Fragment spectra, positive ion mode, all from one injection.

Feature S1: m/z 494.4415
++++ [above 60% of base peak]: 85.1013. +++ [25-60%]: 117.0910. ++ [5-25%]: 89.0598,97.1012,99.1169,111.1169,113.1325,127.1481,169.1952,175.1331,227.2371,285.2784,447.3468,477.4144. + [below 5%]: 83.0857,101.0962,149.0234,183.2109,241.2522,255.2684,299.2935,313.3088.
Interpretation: Ion C27H60NO6+, likely [M+NH4]+ of C27H56O6; structure open. RT 6.1 min.
Ranked candidates for C27H56O6 [M+NH4]+: CCCCCCCCCCCCOCC(C)OCC(C)OCC(C)OCC(C)OCC(C)O (in silico): 0.20; CCCCCCCCCCCCOC(C)COC(C)COC(C)COC(C)COC(C)CO: 0.07; none of these: 0.73

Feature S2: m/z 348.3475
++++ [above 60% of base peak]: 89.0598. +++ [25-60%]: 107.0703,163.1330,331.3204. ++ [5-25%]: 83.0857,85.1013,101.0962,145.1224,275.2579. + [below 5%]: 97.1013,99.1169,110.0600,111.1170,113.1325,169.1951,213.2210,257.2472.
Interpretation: Ion C20H46NO3+, likely [M+NH4]+ of C20H42O3; structure open. Class: Organooxygen compounds. RT 6.1 min.
Ranked candidates for C20H42O3 [M+NH4]+: 1-[2-(2-butoxyethoxy)ethoxy]dodecane, CCCCCCCCCCCCOCCOCCOCCCC: 0.44; none of these: 0.56

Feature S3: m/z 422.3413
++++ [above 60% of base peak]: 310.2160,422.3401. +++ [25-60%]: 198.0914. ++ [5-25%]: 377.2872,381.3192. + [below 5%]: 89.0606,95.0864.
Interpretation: The ion is C29H44NO+. RT 6.1 min.

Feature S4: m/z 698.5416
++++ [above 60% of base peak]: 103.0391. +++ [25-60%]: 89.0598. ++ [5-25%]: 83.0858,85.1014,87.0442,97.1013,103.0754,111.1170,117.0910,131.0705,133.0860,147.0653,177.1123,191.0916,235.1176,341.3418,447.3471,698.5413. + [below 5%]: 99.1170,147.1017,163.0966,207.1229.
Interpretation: Ion C36H76NO11+, likely [M+NH4]+ of C36H72O11; structure open. Class: Carboxylic acids and derivatives. RT 6.1 min.
Ranked candidates for C36H72O11 [M+NH4]+: CCCCCCCCCCCCCCCCCCOCCOCCOCCOCCOCCOCCOCCOCCOCC(=O)O: 0.49; none of these: 0.51

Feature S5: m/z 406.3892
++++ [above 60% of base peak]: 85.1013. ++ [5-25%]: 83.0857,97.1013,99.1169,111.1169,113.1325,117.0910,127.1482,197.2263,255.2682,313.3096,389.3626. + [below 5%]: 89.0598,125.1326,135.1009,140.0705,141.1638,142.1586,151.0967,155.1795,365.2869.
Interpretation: Peaks explained: 313.3096 C20H41O2+, 117.0910 C6H13O2+, 99.1169 C7H15+, 85.1013 C6H13+. Ion C23H52NO4+, likely [M+NH4]+ of C23H48O4; structure open. RT 6.1 min.
Ranked candidates for C23H48O4 [M+NH4]+: CCCCCCCCCCCCCCOCC(C)OCC(C)OCC(C)O: 0.23; 2-[2-(2-tetradecoxypropoxy)propoxy]propan-1-ol, CCCCCCCCCCCCCCOC(C)COC(C)COC(C)CO: 0.03; none of these: 0.74

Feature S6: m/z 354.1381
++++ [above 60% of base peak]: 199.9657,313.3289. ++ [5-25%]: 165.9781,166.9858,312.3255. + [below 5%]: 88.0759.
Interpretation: Unknown. RT 6.1 min.

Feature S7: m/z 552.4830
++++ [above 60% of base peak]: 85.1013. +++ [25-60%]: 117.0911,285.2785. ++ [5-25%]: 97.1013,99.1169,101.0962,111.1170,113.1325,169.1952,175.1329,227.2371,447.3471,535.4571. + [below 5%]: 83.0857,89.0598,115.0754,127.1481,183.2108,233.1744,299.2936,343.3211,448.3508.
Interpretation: Ion C30H66NO7+, likely [M+NH4]+ of C30H62O7; structure open. RT 6.2 min.
Ranked candidates for C30H62O7 [M+NH4]+: CCCCCCCCCCCCOCC(C)OCC(C)OCC(C)OCC(C)OCC(C)OCC(C)O: 0.43; none of these: 0.57

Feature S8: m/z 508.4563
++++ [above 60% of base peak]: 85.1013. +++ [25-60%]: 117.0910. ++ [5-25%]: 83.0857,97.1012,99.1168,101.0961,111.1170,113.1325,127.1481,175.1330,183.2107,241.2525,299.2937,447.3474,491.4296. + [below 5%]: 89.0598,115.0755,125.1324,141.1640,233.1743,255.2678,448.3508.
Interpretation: Assigned ions: 241.2525 C16H33O+, 117.0910 C6H13O2+, 85.1013 C6H13+. Ion C28H62NO6+, likely [M+NH4]+ of C28H58O6; structure open. Class: Organooxygen compounds. RT 6.2 min.
Ranked candidates for C28H58O6 [M+NH4]+: CCCCCCCCCCCCCOCC(C)OCC(C)OCC(C)OCC(C)OCC(C)O (in silico): 0.17; none of these: 0.83

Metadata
Sample origin: Amycolatopsis
Acquired on: Q-Exactive
Study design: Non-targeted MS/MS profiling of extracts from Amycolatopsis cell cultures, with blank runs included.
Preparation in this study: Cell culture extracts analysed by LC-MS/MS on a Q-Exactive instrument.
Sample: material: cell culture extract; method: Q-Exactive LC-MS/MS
Data set: Amycolatopsis Extracts
Accession: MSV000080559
